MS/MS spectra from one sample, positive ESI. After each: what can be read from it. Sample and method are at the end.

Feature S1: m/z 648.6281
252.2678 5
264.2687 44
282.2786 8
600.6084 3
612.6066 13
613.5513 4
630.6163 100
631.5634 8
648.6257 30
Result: Cer 18:1;O2/24:1, C42H81NO3, [M+H]+; ceramide by its class-specific fragments. It comes off at 509 s.
Peaks: m/z 648.6257 C42H82NO3+ (precursor); m/z 630.6163 C42H80NO2+ (H2O lost); m/z 612.6066 C42H78NO+ (2 H2O lost); m/z 282.2786 C18H36NO+; m/z 264.2687 C18H34N+; m/z 252.2678 C17H34N+

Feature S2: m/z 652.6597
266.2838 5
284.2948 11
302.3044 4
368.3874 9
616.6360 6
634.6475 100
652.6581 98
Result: Cer 42:0;O2, C42H85NO3, [M+H]+ (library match). It comes off at 510 s.
Peaks: m/z 652.6581 C42H86NO3+ (precursor); m/z 634.6475 C42H84NO2+ (H2O lost); m/z 616.6360 C42H82NO+ (2 H2O lost); m/z 368.3874 C24H50NO+; m/z 302.3044 C18H40NO2+; m/z 284.2948 C18H38NO+; m/z 266.2838 C18H36N+

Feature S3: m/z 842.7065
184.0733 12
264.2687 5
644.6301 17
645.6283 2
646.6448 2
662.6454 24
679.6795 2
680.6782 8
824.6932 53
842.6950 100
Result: Likely formula C49H95NO9 ([M+H]+, ion C49H96NO9+). Confidence 0.98. It comes off at 510 s.
Peaks: m/z 824.6932 C49H94NO8+ (H2O lost); m/z 662.6454 C43H84NO3+ (C6H12O6 lost); m/z 644.6301 C43H82NO2+ (C6H14O7 lost); m/z 264.2687 C18H34N+; m/z 184.0733 C9H12O4+•

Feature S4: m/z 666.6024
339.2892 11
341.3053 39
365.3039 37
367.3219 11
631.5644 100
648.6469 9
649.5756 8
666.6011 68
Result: Fragments are those of a diacylglycerol. Mass fits DG 18:0_20:2, C41H76O5, as [M+NH4]+. Chain lengths come from the fragments; sn-positions and double-bond positions are open. It comes off at 511 s.
Peaks: m/z 666.6011 C41H80NO5+ (precursor); m/z 649.5756 C41H77O5+ (NH3 lost); m/z 631.5644 C41H75O4+ (H2O + NH3 lost); m/z 367.3219 C23H43O3+; m/z 365.3039 C23H41O3+; m/z 341.3053 C21H41O3+; m/z 339.2892 C21H39O3+

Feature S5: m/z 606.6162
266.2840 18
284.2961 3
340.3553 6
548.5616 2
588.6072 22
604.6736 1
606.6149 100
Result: The ion is C40H80NO2+. Confidence 1.00. It comes off at 517 s.
Peaks: m/z 606.6149 C40H80NO2+ (precursor); m/z 588.6072 C40H78NO+ (H2O lost); m/z 340.3553 C22H46NO+; m/z 284.2961 C18H38NO+; m/z 266.2840 C18H36N+

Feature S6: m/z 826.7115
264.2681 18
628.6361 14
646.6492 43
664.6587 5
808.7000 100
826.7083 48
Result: Likely formula C49H95NO8 ([M+H]+, ion C49H96NO8+). Confidence 0.99. It comes off at 517 s.
Peaks: m/z 826.7083 C49H96NO8+ (precursor); m/z 808.7000 C49H94NO7+ (H2O lost); m/z 664.6587 C43H86NO3+ (C6H10O5 lost); m/z 646.6492 C43H84NO2+ (C6H12O6 lost); m/z 628.6361 C43H82NO+ (C6H14O7 lost); m/z 264.2681 C18H34N+

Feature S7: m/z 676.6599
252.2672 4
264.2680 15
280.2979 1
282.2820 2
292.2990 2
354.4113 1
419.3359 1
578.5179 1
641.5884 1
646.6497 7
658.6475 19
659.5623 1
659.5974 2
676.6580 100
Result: Fragments are those of a ceramide. Mass fits Cer 18:1;O2/26:1, C44H85NO3, as [M+H]+. It comes off at 520 s.
Peaks: m/z 676.6580 C44H86NO3+ (precursor); m/z 658.6475 C44H84NO2+ (H2O lost); m/z 646.6497 C43H84NO2+ (CH2O lost); m/z 292.2990 C20H38N+; m/z 264.2680 C18H34N+; m/z 252.2672 C17H34N+

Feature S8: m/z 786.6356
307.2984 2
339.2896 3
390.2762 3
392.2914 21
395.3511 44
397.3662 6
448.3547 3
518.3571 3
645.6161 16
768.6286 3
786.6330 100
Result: Likely formula C45H88NO7P ([M+H]+, ion C45H89NO7P+). Confidence 1.00. It comes off at 520 s.
Peaks: m/z 786.6330 C45H89NO7P+ (precursor); m/z 768.6286 C45H87NO6P+ (H2O lost); m/z 645.6161 C43H81O3+ (C2H8NO4P lost); m/z 448.3547 C24H51NO4P+; m/z 397.3662 C25H49O3+; m/z 395.3511 C25H47O3+; m/z 392.2914 C20H43NO4P+; m/z 390.2762 C20H41NO4P+; m/z 339.2896 C21H39O3+

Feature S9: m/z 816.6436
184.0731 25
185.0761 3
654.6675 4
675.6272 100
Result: Precursor ion composition C46H91NO8P+; no structure assigned. It comes off at 520 s.
Peaks: m/z 675.6272 C44H83O4+ (C2H8NO4P lost); m/z 184.0731 C5H15NO4P+

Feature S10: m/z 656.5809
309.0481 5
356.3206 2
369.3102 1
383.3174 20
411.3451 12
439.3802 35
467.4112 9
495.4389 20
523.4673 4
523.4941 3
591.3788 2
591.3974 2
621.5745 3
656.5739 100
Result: [M+NH4]+ of TG 36:0, C39H74O6 (rule-based lipid annotation). It comes off at 521 s.
Peaks: m/z 495.4389 C31H59O4+ (C8H19NO2 lost); m/z 467.4112 C29H55O4+ (C10H23NO2 lost); m/z 439.3802 C27H51O4+; m/z 411.3451 C25H47O4+; m/z 383.3174 C23H43O4+

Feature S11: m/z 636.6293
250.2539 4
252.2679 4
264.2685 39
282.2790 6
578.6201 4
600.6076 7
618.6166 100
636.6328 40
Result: Level 3: Cer 18:1;O2/23:0 | C41H81NO3 | [M+H]+. It comes off at 524 s.
Peaks: m/z 636.6328 C41H82NO3+ (precursor); m/z 618.6166 C41H80NO2+ (H2O lost); m/z 600.6076 C41H78NO+ (2 H2O lost); m/z 282.2790 C18H36NO+; m/z 264.2685 C18H34N+; m/z 250.2539 C17H32N+

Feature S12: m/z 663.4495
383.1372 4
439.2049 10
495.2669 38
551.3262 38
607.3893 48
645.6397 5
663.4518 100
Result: Neutral formula C42H63O4P ([M+H]+); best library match Tris(2,4-di-tert-butylphenyl)phosphate, SMILES CC(C)(C)c1ccc(OP(=O)(Oc2ccc(C(C)(C)C)cc2C(C)(C)C)Oc2ccc(C(C)(C)C)cc2C(C)(C)C)c(C(C)(C)C)c1. It comes off at 525 s.
Peaks: m/z 663.4518 C42H64O4P+ (precursor); m/z 607.3893 C38H56O4P+ (C4H8 lost); m/z 551.3262 C34H48O4P+ (C8H16 lost); m/z 495.2669 C30H40O4P+ (C12H24 lost); m/z 439.2049 C26H32O4P+

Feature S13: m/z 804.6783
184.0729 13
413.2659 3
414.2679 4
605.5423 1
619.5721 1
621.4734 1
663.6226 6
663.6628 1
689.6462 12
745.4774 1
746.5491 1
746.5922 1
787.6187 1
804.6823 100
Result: Lipid: PC O-38:0 (C46H94NO7P, [M+H]+). It comes off at 525 s.
Peaks: m/z 804.6823 C46H95NO7P+ (precursor); m/z 689.6462 C45H85O4+ (CH10NO3P lost); m/z 663.6628 C44H87O3+ (C2H8NO4P lost); m/z 413.2659 C19H42O7P+; m/z 184.0729 C5H15NO4P+

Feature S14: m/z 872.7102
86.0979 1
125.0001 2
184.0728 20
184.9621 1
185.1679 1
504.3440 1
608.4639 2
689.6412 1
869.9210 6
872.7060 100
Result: phosphatidylcholine; PC 42:1; C50H98NO8P; [M+H]+. It comes off at 528 s.
Peaks: m/z 872.7060 C50H99NO8P+ (precursor); m/z 608.4639 C32H67NO7P+; m/z 184.0728 C5H15NO4P+; m/z 125.0001 C2H6O4P+

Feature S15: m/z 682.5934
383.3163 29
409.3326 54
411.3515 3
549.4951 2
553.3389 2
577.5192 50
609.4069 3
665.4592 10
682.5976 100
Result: Likely formula C41H76O6 ([M+NH4]+, ion C41H80NO6+). Confidence 0.99. It comes off at 529 s.
Peaks: m/z 682.5976 C41H80NO6+ (precursor); m/z 577.5192 C37H69O4+ (C4H11NO2 lost); m/z 409.3326 C25H45O4+; m/z 383.3163 C23H43O4+

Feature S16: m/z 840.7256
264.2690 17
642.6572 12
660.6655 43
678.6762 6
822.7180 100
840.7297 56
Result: Likely formula C50H97NO8 ([M+H]+, ion C50H98NO8+). Confidence 0.99. It comes off at 530 s.
Peaks: m/z 840.7297 C50H98NO8+ (precursor); m/z 822.7180 C50H96NO7+ (H2O lost); m/z 678.6762 C44H88NO3+ (C6H10O5 lost); m/z 660.6655 C44H86NO2+ (C6H12O6 lost); m/z 642.6572 C44H84NO+ (C6H14O7 lost); m/z 264.2690 C18H34N+

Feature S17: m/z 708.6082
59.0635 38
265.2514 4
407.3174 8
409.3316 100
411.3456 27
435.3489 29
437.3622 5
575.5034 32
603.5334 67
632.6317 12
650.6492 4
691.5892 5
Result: Lipid: TG 40:2 (C43H78O6, [M+NH4]+). It comes off at 535 s.
Peaks: m/z 691.5892 C43H79O6+ (NH3 lost); m/z 603.5334 C39H71O4+ (C4H11NO2 lost); m/z 575.5034 C37H67O4+ (C6H15NO2 lost); m/z 437.3622 C27H49O4+; m/z 435.3489 C27H47O4+; m/z 411.3456 C25H47O4+; m/z 409.3316 C25H45O4+; m/z 407.3174 C25H43O4+

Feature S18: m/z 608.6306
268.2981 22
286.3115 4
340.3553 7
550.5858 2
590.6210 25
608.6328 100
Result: Likely formula C40H81NO2 ([M+H]+, ion C40H82NO2+). Likely class: Fatty Acyls. Confidence 1.00. It comes off at 537 s.
Possible structures for C40H81NO2 [M+H]+ (probability): N-[(2S,3R)-3-hydroxyoctadecan-2-yl]docosanamide, CCCCCCCCCCCCCCCCCCCCCC(=O)NC(C)C(O)CCCCCCCCCCCCCCC 30%; CCCCCCCCCCCCCCCCCCCCCC(=O)NC(CO)CCCCCCCCCCCCCCCC (in silico) 5%; something else 65%
Peaks: m/z 608.6328 C40H82NO2+ (precursor); m/z 590.6210 C40H80NO+ (H2O lost); m/z 340.3553 C22H46NO+; m/z 286.3115 C18H40NO+

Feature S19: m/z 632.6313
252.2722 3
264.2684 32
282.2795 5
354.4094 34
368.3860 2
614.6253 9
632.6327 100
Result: The ion is C42H82NO2+. Confidence 1.00. It comes off at 537 s.
Peaks: m/z 632.6327 C42H82NO2+ (precursor); m/z 614.6253 C42H80NO+ (H2O lost); m/z 354.4094 C24H52N+; m/z 282.2795 C18H36NO+; m/z 264.2684 C18H34N+

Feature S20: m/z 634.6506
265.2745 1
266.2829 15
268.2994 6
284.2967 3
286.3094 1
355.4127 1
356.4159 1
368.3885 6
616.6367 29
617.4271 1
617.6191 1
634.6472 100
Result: The ion is C42H84NO2+. Confidence 1.00. It comes off at 537 s.
Peaks: m/z 634.6472 C42H84NO2+ (precursor); m/z 616.6367 C42H82NO+ (H2O lost); m/z 368.3885 C24H50NO+; m/z 284.2967 C18H38NO+; m/z 268.2994 C18H38N+; m/z 266.2829 C18H36N+

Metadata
Species: Mus musculus
Study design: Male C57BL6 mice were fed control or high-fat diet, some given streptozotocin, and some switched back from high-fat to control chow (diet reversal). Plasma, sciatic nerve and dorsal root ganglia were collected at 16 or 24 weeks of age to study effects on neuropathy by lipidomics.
Material: dorsal root ganglia
Time: 24 weeks of age
Strain: C57BL/6
Treatment: control diet
Data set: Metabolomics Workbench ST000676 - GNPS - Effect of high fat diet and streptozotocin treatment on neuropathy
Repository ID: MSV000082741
